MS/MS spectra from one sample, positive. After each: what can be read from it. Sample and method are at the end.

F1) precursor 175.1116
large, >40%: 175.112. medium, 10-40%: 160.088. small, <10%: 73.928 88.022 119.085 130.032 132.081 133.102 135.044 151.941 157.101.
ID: Ion formula C12H15O+; adduct and structure open. Observed at 368 s.
Peak assignments: 175.112 C12H15O+ (precursor); 160.088 C11H12O+•; 157.101 C12H13+ loss of H2O; 133.102 C10H13+ loss of C2H2O; 119.085 C9H11+ loss of C3H4O

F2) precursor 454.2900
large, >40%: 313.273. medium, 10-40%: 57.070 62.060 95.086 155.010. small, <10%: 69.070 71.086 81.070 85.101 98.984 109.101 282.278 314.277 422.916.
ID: Lipid: LPE 16:0 (C21H44NO7P, [M+H]+). Observed at 369 s.
Peak assignments: 313.273 C19H37O3+ loss of C2H8NO4P; 155.010 C3H8O5P+; 109.101 C8H13+; 95.086 C7H11+; 71.086 C5H11+; 69.070 C5H9+; 62.060 C2H8NO+; 57.070 C4H9+

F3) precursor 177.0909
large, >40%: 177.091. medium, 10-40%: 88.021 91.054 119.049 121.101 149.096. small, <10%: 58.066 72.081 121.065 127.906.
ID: Ion formula C11H13O2+; adduct and structure open. Observed at 372 s.
Peak assignments: 177.091 C11H13O2+ (precursor); 149.096 C10H13O+ loss of CO; 121.101 C9H13+ loss of C2O2; 121.065 C8H9O+ loss of C3H4O; 119.049 C8H7O+ loss of C3H6O; 91.054 C7H7+ loss of C4H6O2

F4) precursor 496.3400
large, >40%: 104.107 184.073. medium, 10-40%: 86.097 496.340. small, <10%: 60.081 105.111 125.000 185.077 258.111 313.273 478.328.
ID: lysophosphatidylcholine; LPC 16:0; C24H50NO7P; [M+H]+. Branching and the place of the chain on the backbone are not determined. Observed at 373 s.
Peak assignments: 496.340 C24H51NO7P+ (precursor); 478.328 C24H49NO6P+ loss of H2O; 184.073 C5H15NO4P+; 125.000 C2H6O4P+; 104.107 C5H14NO+; 86.097 C5H12N+; 60.081 C3H10N+

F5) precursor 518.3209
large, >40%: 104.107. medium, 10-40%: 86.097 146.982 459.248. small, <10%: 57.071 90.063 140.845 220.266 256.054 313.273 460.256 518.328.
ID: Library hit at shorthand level: LPC 16:0 | C24H50NO7P | [M+Na]+. Observed at 374 s.
Peak assignments: 518.328 C24H50NNaO7P+ (precursor); 459.248 C21H41NaO7P+ loss of C3H9N; 313.273 C19H37O3+; 146.982 C2H5NaO4P+; 104.107 C5H14NO+; 86.097 C5H12N+; 57.071 C4H9+

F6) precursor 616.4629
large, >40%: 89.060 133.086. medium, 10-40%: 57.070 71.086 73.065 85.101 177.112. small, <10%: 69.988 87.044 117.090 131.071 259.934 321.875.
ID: C30H66NO11+; most likely C30H62O11 as [M+NH4]+. No structure assigned. Observed at 377 s.
Candidates for C30H62O11 [M+NH4]+, with the chance of each: CCCCCCCCCCOCCOCCOCCOCCOCCOCCOCCOCCOCCOCCO: 46%; not listed: 54%
Peak assignments: 177.112 C8H17O4+; 133.086 C6H13O3+; 117.090 C6H13O2+; 89.060 C4H9O2+; 87.044 C4H7O2+; 85.101 C6H13+; 73.065 C4H9O+; 71.086 C5H11+; 57.070 C4H9+

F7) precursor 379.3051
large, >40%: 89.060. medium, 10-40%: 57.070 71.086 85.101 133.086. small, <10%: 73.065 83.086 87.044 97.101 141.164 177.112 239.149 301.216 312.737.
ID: Ion formula C20H43O6+; adduct and structure open. Observed at 379 s.
Peak assignments: 239.149 C10H23O6+ loss of C10H20; 133.086 C6H13O3+; 89.060 C4H9O2+; 85.101 C6H13+; 83.086 C6H11+; 71.086 C5H11+; 57.070 C4H9+

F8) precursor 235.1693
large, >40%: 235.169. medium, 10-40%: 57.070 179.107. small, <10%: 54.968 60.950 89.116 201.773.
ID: C15H23O2+; most likely C15H22O2 as [M+H]+. No structure assigned. Observed at 380 s.
Candidates for C15H22O2 [M+H]+, with the chance of each: 3,5-Ditert-butyl-4-hydroxybenzaldehyde, CC(C)(C)c1cc(C=O)cc(C(C)(C)C)c1O: 32%; 3,5-Di-tert-butylsalicylaldehyde, CC(C)(C)c1cc(C=O)c(O)c(C(C)(C)C)c1: 5%; butan-2-yl 4-tert-butylbenzoate, CCC(C)OC(=O)c1ccc(C(C)(C)C)cc1: 4%; not listed: 59%
Peak assignments: 235.169 C15H23O2+ (precursor); 179.107 C11H15O2+ loss of C4H8; 57.070 C4H9+ loss of C11H14O2

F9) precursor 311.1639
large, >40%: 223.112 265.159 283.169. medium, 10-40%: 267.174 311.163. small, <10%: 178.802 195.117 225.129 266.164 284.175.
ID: Ion formula C20H23O3+; adduct and structure open. Observed at 381 s.
Peak assignments: 311.163 C20H23O3+ (precursor); 283.169 C19H23O2+ loss of CO; 267.174 C19H23O+ loss of CO2; 265.159 C19H21O+ loss of CH2O2; 223.112 C16H15O+ loss of C4H8O2; 195.117 C15H15+ loss of C5H8O3

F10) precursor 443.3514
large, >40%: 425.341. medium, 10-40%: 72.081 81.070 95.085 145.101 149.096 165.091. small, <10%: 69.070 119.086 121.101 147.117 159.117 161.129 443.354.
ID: Ion formula C29H47O3+; adduct and structure open. Observed at 389 s.
Peak assignments: 443.354 C29H47O3+ (precursor); 425.341 C29H45O2+ loss of H2O; 165.091 C10H13O2+; 159.117 C12H15+; 149.096 C10H13O+; 147.117 C11H15+; 145.101 C11H13+; 121.101 C9H13+; 119.086 C9H11+; 95.085 C7H11+; 81.070 C6H9+; 69.070 C5H9+

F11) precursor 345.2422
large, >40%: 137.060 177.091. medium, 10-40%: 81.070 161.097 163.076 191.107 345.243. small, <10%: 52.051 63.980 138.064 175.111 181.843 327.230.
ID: Ion formula C22H33O3+; adduct and structure open. Observed at 390 s.
Peak assignments: 345.243 C22H33O3+ (precursor); 191.107 C12H15O2+ loss of C10H18O; 177.091 C11H13O2+ loss of C11H20O; 175.111 C12H15O+ loss of C10H18O2; 163.076 C10H11O2+ loss of C12H22O; 161.097 C11H13O+ loss of C11H20O2; 137.060 C8H9O2+; 81.070 C6H9+

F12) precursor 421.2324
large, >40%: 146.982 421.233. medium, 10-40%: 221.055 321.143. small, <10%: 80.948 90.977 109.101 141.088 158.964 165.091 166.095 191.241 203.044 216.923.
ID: C18H39NaO7P+; most likely C18H39O7P as [M+Na]+. No structure assigned. Observed at 394 s.
Candidates for C18H39O7P [M+Na]+, with the chance of each: Tri(butoxyethyl)phosphate, CCCCOCCOP(=O)(OCCOCCCC)OCCOCCCC: 17%; not listed: 83%
Peak assignments: 421.233 C18H39NaO7P+ (precursor); 321.143 C12H27NaO6P+ loss of C6H12O; 221.055 C6H15NaO5P+; 203.044 C6H13NaO4P+; 165.091 C10H13O2+; 146.982 C2H5NaO4P+; 141.088 C6H14NaO2+; 109.101 C8H13+

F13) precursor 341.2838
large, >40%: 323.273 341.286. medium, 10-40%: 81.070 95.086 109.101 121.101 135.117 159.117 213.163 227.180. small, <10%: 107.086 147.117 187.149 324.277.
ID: Ion formula C24H37O+; adduct and structure open. Class: Steroids and steroid derivatives. Observed at 396 s.
Peak assignments: 341.286 C24H37O+ (precursor); 323.273 C24H35+ loss of H2O; 227.180 C17H23+ loss of C7H14O; 213.163 C16H21+ loss of C8H16O; 187.149 C14H19+ loss of C10H18O; 159.117 C12H15+ loss of C12H22O; 147.117 C11H15+ loss of C13H22O; 135.117 C10H15+; 121.101 C9H13+; 109.101 C8H13+; 107.086 C8H11+; 95.086 C7H11+; 81.070 C6H9+

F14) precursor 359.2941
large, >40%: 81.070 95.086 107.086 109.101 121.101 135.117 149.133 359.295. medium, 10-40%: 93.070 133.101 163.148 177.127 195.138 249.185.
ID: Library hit: Lithocholic acid; C24H40O3; [M+H-H2O]+; CC(CCC(=O)O)C1CCC2C3CCC4CC(O)CCC4(C)C3CCC12C. Observed at 396 s.
Peak assignments: 359.295 C24H39O2+ (precursor); 249.185 C16H25O2+ loss of C8H14; 195.138 C12H19O2+ loss of C12H20; 177.127 C12H17O+ loss of C12H22O; 163.148 C12H19+ loss of C12H20O2; 149.133 C11H17+; 135.117 C10H15+; 133.101 C10H13+; 121.101 C9H13+; 109.101 C8H13+; 107.086 C8H11+; 95.086 C7H11+; 93.070 C7H9+; 81.070 C6H9+

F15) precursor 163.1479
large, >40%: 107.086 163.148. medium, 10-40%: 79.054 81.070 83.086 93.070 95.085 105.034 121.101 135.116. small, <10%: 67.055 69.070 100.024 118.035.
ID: Ion formula C12H19+; adduct and structure open. Observed at 404 s.
Peak assignments: 163.148 C12H19+ (precursor); 135.116 C10H15+ loss of C2H4; 121.101 C9H13+ loss of C3H6; 107.086 C8H11+ loss of C4H8; 95.085 C7H11+ loss of C5H8; 93.070 C7H9+ loss of C5H10; 83.086 C6H11+ loss of C6H8; 81.070 C6H9+ loss of C6H10; 79.054 C6H7+ loss of C6H12; 69.070 C5H9+ loss of C7H10; 67.055 C5H7+ loss of C7H12

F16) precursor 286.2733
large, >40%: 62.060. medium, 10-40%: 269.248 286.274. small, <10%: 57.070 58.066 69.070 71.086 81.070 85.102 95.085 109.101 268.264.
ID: [M+H]+ of Pentadecanoyl Ethanolamide (C17H35NO2); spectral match. CCCCCCCCCCCCCCC(=O)NCCO In shorthand, NAE 15:0. Branching and double-bond position are not determined by this spectrum. Observed at 405 s.
Peak assignments: 286.274 C17H36NO2+ (precursor); 269.248 C17H33O2+ loss of NH3; 268.264 C17H34NO+ loss of H2O; 109.101 C8H13+ loss of C9H23NO2; 95.085 C7H11+ loss of C10H25NO2; 85.102 C6H13+; 81.070 C6H9+; 71.086 C5H11+; 69.070 C5H9+; 62.060 C2H8NO+; 57.070 C4H9+

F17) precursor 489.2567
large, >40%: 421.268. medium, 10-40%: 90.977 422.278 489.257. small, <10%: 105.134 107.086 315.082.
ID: No annotation. Observed at 406 s.

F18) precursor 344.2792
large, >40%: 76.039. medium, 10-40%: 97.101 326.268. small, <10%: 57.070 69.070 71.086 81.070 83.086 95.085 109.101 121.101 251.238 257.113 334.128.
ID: Ion formula C19H38NO4+; adduct and structure open. Class: Carboxylic acids and derivatives. Observed at 407 s.
Peak assignments: 326.268 C19H36NO3+ loss of H2O; 251.238 C17H31O+ loss of C2H7NO3; 121.101 C9H13+; 109.101 C8H13+; 97.101 C7H13+; 95.085 C7H11+; 83.086 C6H11+; 81.070 C6H9+; 76.039 C2H6NO2+; 71.086 C5H11+; 69.070 C5H9+

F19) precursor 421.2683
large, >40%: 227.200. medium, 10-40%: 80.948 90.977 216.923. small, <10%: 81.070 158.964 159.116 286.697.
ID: Unassigned. Observed at 407 s.

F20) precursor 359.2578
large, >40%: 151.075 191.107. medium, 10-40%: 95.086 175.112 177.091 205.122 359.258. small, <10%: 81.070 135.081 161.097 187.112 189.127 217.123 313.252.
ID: Ion formula C23H35O3+; adduct and structure open. Observed at 409 s.
Peak assignments: 359.258 C23H35O3+ (precursor); 313.252 C22H33O+ loss of CH2O2; 217.123 C14H17O2+ loss of C9H18O; 205.122 C13H17O2+ loss of C10H18O; 191.107 C12H15O2+ loss of C11H20O; 189.127 C13H17O+ loss of C10H18O2; 187.112 C13H15O+ loss of C10H20O2; 177.091 C11H13O2+ loss of C12H22O; 175.112 C12H15O+ loss of C11H20O2; 161.097 C11H13O+ loss of C12H22O2; 151.075 C9H11O2+; 135.081 C9H11O+; 95.086 C7H11+; 81.070 C6H9+

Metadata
Sample origin: Rattus norvegicus
MS platform: Q Exactive
Preparation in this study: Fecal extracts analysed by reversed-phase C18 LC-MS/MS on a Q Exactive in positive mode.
Setting: chronic disruption of rhythms
Treatment: control diet
Material: feces
Title: ONR Primary - Rat - fecal
Repository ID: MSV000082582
